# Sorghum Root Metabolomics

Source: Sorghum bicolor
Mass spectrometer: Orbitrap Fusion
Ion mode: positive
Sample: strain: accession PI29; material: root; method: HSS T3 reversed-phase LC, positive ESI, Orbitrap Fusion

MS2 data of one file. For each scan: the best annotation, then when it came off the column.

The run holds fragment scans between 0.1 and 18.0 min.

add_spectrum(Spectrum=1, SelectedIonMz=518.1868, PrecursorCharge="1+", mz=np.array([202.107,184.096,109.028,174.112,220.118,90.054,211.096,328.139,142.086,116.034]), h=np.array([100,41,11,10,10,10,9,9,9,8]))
Composition C22H32NO13+; not identified further. Confidence 0.98. RT 8.2 min.
Peak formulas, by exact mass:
  90.054 = C3H8NO2+
  109.028 = C6H5O2+
  116.034 = C4H6NO3+
  142.086 = C7H12NO2+
  174.112 = C8H16NO3+
  184.096 = C9H14NO3+
  202.107 = C9H16NO4+
  211.096 = C11H15O4+
  220.118 = C9H18NO5+
  328.139 = C15H22NO7+

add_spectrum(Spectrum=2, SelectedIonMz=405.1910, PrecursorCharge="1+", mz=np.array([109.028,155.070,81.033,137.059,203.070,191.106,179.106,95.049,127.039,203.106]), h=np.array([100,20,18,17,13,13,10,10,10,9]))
Ion C22H29O7+, likely [M+H]+ of C22H28O7; structure open. Confidence 0.83. RT 8.5 min.
Peak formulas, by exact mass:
  81.033 = C5H5O+
  95.049 = C6H7O+
  109.028 = C6H5O2+
  127.039 = C6H7O3+
  137.059 = C8H9O2+
  155.070 = C8H11O3+
  179.106 = C11H15O2+
  191.106 = C12H15O2+
  203.070 = C12H11O3+
  203.106 = C13H15O2+

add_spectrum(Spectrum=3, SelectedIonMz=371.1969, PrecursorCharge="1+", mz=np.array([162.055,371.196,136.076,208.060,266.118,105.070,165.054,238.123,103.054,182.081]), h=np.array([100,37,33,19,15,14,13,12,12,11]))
Composition C21H27N2O4+; not identified further. Confidence 0.99. RT 8.2 min.
Peak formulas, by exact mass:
  103.054 = C8H7+
  105.070 = C8H9+
  136.076 = C8H10NO+
  162.055 = C9H8NO2+
  165.054 = C9H9O3+
  182.081 = C9H12NO3+
  208.060 = C10H10NO4+
  238.123 = C16H16NO+
  266.118 = C17H16NO2+
  371.196 = precursor

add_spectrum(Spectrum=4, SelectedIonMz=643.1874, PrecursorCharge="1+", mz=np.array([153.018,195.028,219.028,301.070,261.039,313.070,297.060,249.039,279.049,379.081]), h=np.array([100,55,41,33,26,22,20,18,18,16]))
Ion C28H35O17+, likely [M+H]+ of C28H34O17; structure open. Likely class: Flavonoids. Confidence 0.92. RT 7.6 min.
Peak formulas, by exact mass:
  153.018 = C7H5O4+
  195.028 = C9H7O5+
  219.028 = C11H7O5+
  249.039 = C12H9O6+
  261.039 = C13H9O6+
  279.049 = C13H11O7+
  297.060 = C13H13O8+
  301.070 = C16H13O6+
  313.070 = C17H13O6+

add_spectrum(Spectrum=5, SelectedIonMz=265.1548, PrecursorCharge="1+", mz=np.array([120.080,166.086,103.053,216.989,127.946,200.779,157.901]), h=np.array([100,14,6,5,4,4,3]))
Ion C14H21N2O3+, likely [M+H]+ of C14H20N2O3; structure open. Likely class: Carboxylic acids and derivatives. Confidence 0.95. RT 7.3 min.
Peak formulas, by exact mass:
  103.053 = C8H7+
  120.080 = C8H10N+
  166.086 = C9H12NO2+ (loss of C5H9NO)

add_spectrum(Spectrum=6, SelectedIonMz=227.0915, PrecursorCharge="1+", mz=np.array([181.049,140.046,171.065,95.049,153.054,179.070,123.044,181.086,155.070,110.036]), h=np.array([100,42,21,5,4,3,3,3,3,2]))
Composition C11H15O5+; not identified further. Likely class: Organooxygen compounds. Confidence 1.00. RT 7.0 min.
Peak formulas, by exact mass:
  95.049 = C6H7O+
  140.046 = C7H8O3+•
  171.065 = C8H11O4+ (loss of C3H4O)
  181.049 = C9H9O4+ (loss of C2H6O)

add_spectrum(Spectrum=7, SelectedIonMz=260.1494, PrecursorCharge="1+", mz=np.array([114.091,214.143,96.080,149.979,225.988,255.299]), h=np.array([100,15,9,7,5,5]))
Ion C12H22NO5+, likely [M+H]+ of C12H21NO5; structure open. Confidence 0.97. RT 8.0 min.
Structure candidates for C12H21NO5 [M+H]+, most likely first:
  6-(5-carboxypentylamino)-6-oxohexanoic acid, O=C(O)CCCCCNC(=O)CCCCC(=O)O (0.46)
  6-(6-aminohexanoyloxy)-6-oxohexanoic acid, NCCCCCC(=O)OC(=O)CCCCC(=O)O (0.07)
  not listed (0.47)
Peak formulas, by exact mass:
  96.080 = C6H10N+
  114.091 = C6H12NO+
  214.143 = C11H20NO3+ (loss of CH2O2)

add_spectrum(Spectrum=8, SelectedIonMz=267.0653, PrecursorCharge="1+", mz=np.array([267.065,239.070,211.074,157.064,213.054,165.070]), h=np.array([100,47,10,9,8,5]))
Composition C16H11O4+; not identified further. Confidence 1.00. RT 7.8 min.
Peak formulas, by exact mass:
  165.070 = C13H9+
  211.074 = C14H11O2+ (loss of C2O2)
  213.054 = C13H9O3+ (loss of C3H2O)
  239.070 = C15H11O3+ (loss of CO)
  267.065 = precursor

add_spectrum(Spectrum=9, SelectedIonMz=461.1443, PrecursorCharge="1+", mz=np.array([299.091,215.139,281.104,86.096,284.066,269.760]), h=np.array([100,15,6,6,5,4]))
Composition C23H25O10+; not identified further. Confidence 0.99. RT 7.4 min.
Peak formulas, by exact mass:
  299.091 = C17H15O5+

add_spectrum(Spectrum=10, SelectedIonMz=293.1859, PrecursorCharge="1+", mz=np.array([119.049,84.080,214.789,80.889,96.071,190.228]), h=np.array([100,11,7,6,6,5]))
Composition C16H25N2O3+; not identified further. Confidence 0.90. RT 8.1 min.
Peak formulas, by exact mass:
  84.080 = C5H10N+
  119.049 = C8H7O+

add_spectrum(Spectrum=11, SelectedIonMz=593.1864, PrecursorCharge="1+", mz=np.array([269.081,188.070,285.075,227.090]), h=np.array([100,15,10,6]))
Composition C28H33O14+; not identified further. Confidence 0.93. RT 7.0 min.
Structure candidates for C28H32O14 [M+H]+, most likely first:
  COc1ccc(-c2coc3cc(OC4OC(CO)C(O)C(OC5OC(CO)C(O)C(O)C5O)C4O)ccc3c2=O)cc1 (0.33)
  COc1ccc(-c2coc3cc(OC4OC(COC5OC(CO)C(O)C(O)C5O)C(O)C(O)C4O)ccc3c2=O)cc1 (0.07)
  not listed (0.60)
Peak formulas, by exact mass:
  227.090 = C11H15O5+
  269.081 = C16H13O4+
  285.075 = C16H13O5+

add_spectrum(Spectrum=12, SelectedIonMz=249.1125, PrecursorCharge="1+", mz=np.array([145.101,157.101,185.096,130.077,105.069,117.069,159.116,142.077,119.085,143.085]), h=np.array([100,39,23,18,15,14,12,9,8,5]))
Ion C14H17O4+, likely [M+H]+ of C14H16O4; structure open. Confidence 0.72. RT 7.8 min.
Peak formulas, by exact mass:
  105.069 = C8H9+
  117.069 = C9H9+
  119.085 = C9H11+
  130.077 = C10H10+•
  143.085 = C11H11+
  145.101 = C11H13+
  157.101 = C12H13+ (loss of C2H4O4)
  159.116 = C12H15+ (loss of C2H2O4)
  185.096 = C13H13O+ (loss of CH2O2 + H2O)

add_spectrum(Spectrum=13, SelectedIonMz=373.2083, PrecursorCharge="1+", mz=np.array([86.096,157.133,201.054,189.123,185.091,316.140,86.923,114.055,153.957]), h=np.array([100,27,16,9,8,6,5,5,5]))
Ion C16H29N4O6+, likely [M+H]+ of C16H28N4O6; structure open. Confidence 0.98. RT 7.6 min.
Peak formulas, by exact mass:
  86.096 = C5H12N+
  114.055 = C5H8NO2+
  157.133 = C8H17N2O+
  185.091 = C8H13N2O3+
  189.123 = C8H17N2O3+
  201.054 = C12H9O3+

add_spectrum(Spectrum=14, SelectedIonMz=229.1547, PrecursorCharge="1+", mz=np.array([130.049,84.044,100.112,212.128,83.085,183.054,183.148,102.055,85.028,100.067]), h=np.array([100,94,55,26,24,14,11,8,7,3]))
Ion C11H21N2O3+, likely [M+H]+ of C11H20N2O3; structure open. Likely class: Carboxylic acids and derivatives. Confidence 0.96. RT 7.0 min.
Structure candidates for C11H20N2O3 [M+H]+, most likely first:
  2-amino-5-(cyclohexylamino)-5-oxopentanoic acid, NC(CCC(=O)NC1CCCCC1)C(=O)O (0.49)
  not listed (0.51)
Peak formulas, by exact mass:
  83.085 = C6H11+
  84.044 = C4H6NO+
  85.028 = C4H5O2+
  100.112 = C6H14N+
  102.055 = C4H8NO2+
  130.049 = C5H8NO3+ (loss of C6H13N)
  183.148 = C10H19N2O+ (loss of CH2O2)
  212.128 = C11H18NO3+ (loss of NH3)

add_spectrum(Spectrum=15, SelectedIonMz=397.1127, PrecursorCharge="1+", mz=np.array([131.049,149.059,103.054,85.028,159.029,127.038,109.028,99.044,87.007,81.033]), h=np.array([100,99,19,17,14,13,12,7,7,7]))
Ion C18H21O10+, likely [M+H]+ of C18H20O10; structure open. Confidence 0.75. RT 8.1 min.
Structure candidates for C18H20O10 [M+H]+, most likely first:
  O=C(O)CC(=O)OCC1OC(OC(=O)C=Cc2ccccc2)C(O)C(O)C1O (in silico) (0.17)
  not listed (0.83)
Peak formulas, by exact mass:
  81.033 = C5H5O+
  85.028 = C4H5O2+
  87.007 = C3H3O3+
  99.044 = C5H7O2+
  103.054 = C8H7+
  109.028 = C6H5O2+
  127.038 = C6H7O3+
  131.049 = C9H7O+
  149.059 = C9H9O2+
  159.029 = C6H7O5+

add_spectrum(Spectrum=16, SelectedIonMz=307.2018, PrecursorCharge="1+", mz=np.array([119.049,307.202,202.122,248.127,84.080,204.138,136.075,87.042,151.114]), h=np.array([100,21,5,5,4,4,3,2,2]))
Ion C17H27N2O3+, likely [M+H]+ of C17H26N2O3; structure open. Confidence 0.82. RT 8.1 min.
Peak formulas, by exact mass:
  84.080 = C5H10N+
  119.049 = C8H7O+
  202.122 = C13H16NO+
  248.127 = C14H18NO3+ (loss of C3H9N)
  307.202 = precursor

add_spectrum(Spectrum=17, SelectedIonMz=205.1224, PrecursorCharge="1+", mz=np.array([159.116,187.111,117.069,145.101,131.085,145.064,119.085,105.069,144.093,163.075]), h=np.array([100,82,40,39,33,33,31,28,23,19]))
Composition C13H17O2+; not identified further. Confidence 1.00. RT 7.8 min.
Peak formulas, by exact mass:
  105.069 = C8H9+
  117.069 = C9H9+ (loss of C4H8O2)
  119.085 = C9H11+ (loss of C4H6O2)
  131.085 = C10H11+ (loss of C3H6O2)
  144.093 = C11H12+•
  145.064 = C10H9O+ (loss of C3H8O)
  145.101 = C11H13+ (loss of C2H4O2)
  159.116 = C12H15+ (loss of CH2O2)
  163.075 = C10H11O2+ (loss of C3H6)
  187.111 = C13H15O+ (loss of H2O)

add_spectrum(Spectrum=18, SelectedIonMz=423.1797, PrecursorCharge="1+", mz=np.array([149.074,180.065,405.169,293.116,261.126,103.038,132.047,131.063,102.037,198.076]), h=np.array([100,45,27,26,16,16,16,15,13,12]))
Ion C17H31N2O8S+, likely [M+H]+ of C17H30N2O8S; structure open. Confidence 0.97. RT 7.5 min.
Structure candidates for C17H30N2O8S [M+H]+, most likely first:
  CC(C)(CO)C(O)C(=O)NCCC(=O)NCCSC(=O)CC(O)CCC(=O)O (0.11)
  CC(O)(CC(=O)O)CC(=O)SCCNC(=O)CCNC(=O)C(O)C(C)(C)CO (in silico) (0.05)
  not listed (0.84)
Peak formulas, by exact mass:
  102.037 = C4H8NS+
  103.038 = C4H7O3+
  131.063 = C5H11N2S+
  132.047 = C5H10NOS+
  149.074 = C5H13N2OS+
  180.065 = C9H10NO3+
  198.076 = C9H12NO4+
  261.126 = C11H21N2O3S+
  293.116 = C11H21N2O5S+

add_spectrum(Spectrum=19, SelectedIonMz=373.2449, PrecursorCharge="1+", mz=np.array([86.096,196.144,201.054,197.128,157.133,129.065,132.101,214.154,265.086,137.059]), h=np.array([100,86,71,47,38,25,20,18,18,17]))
Ion C17H33N4O5+, likely [M+H]+ of C17H32N4O5; structure open. Confidence 0.99. RT 8.3 min.
Peak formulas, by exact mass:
  86.096 = C5H12N+
  129.065 = C5H9N2O2+
  132.101 = C6H14NO2+
  137.059 = C8H9O2+
  157.133 = C8H17N2O+
  196.144 = C10H18N3O+
  197.128 = C10H17N2O2+
  201.054 = C12H9O3+
  214.154 = C10H20N3O2+

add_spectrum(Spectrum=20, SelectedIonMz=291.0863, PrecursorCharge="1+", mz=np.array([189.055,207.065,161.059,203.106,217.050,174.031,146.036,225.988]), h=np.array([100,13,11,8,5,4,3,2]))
Composition C15H15O6+; not identified further. Confidence 1.00. RT 8.3 min.
Peak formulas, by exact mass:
  161.059 = C10H9O2+
  189.055 = C11H9O3+
  203.106 = C13H15O2+ (loss of C2O4)
  207.065 = C11H11O4+ (loss of C4H4O2)

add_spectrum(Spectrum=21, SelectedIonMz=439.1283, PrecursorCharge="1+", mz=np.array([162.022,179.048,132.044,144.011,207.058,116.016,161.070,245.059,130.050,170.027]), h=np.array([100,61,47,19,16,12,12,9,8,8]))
Ion C18H23N4O7S+, likely [M+H]+ of C18H22N4O7S; structure open. Likely class: Carboxylic acids and derivatives. Confidence 0.94. RT 6.9 min.
Peak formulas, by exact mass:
  116.016 = C4H6NOS+
  130.050 = C5H8NO3+
  132.044 = C8H6NO+
  144.011 = C5H6NO2S+
  161.070 = C9H9N2O+
  162.022 = C5H8NO3S+
  170.027 = C7H8NO2S+
  207.058 = C10H11N2OS+

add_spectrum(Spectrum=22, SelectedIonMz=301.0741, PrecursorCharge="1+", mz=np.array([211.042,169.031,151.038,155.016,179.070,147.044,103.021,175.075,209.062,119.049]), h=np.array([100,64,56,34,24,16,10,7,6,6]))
Composition C13H17O6S+; not identified further. Confidence 0.99. RT 8.5 min.
Peak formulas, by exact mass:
  103.021 = C4H7OS+
  119.049 = C8H7O+
  147.044 = C9H7O2+
  151.038 = C8H7O3+
  155.016 = C7H7O2S+
  169.031 = C8H9O2S+
  175.075 = C11H11O2+
  179.070 = C10H11O3+
  209.062 = C11H13O2S+ (loss of C2H4O4)
  211.042 = C10H11O3S+ (loss of C3H6O3)

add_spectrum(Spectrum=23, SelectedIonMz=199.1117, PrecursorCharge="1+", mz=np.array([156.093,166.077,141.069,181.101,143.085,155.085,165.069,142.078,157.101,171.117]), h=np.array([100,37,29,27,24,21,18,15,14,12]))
Composition C14H15O+; not identified further. Confidence 1.00. RT 7.9 min.
Peak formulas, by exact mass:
  141.069 = C11H9+ (loss of C3H6O)
  142.078 = C11H10+•
  143.085 = C11H11+ (loss of C3H4O)
  155.085 = C12H11+ (loss of C2H4O)
  156.093 = C12H12+•
  157.101 = C12H13+ (loss of C2H2O)
  165.069 = C13H9+ (loss of CH6O)
  166.077 = C13H10+•
  171.117 = C13H15+ (loss of CO)
  181.101 = C14H13+ (loss of H2O)

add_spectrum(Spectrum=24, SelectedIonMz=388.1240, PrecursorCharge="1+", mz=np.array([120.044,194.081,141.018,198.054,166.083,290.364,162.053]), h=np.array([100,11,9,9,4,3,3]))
Composition C16H22NO10+; not identified further. Confidence 0.98. RT 8.0 min.
Peak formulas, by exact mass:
  120.044 = C7H6NO+
  141.018 = C6H5O4+
  194.081 = C10H12NO3+
  198.054 = C12H8NO2+

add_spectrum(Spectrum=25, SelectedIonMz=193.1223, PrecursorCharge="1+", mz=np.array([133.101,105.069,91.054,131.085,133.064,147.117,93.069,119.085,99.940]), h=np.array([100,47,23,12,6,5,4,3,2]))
Composition C12H17O2+; not identified further. Confidence 1.00. RT 7.4 min.
Peak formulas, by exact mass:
  91.054 = C7H7+
  93.069 = C7H9+
  105.069 = C8H9+ (loss of C4H8O2)
  131.085 = C10H11+ (loss of C2H6O2)
  133.064 = C9H9O+ (loss of C3H8O)
  133.101 = C10H13+ (loss of C2H4O2)
  147.117 = C11H15+ (loss of CH2O2)

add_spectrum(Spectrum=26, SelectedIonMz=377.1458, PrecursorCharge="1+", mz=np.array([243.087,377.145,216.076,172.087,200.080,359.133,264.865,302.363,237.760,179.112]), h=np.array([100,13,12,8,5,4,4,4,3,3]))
C17H20N4O6, seen as [M+H]+. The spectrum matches Riboflavin, Cc1cc2nc3c(=O)[nH]c(=O)nc-3n(CC(O)C(O)C(O)CO)c2cc1C (MSI level 2). Regioisomers cannot be ruled out by MS2. Class: Pteridines and derivatives. RT 7.7 min.
Peak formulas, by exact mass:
  172.087 = C10H10N3+
  200.080 = C11H10N3O+
  216.076 = C11H10N3O2+
  243.087 = C12H11N4O2+ (piece *n1c2nc(=O)[nH]c(=O)c-2nc2cc(C)c(C)cc21)
  359.133 = C17H19N4O5+ (loss of H2O)
  377.145 = precursor
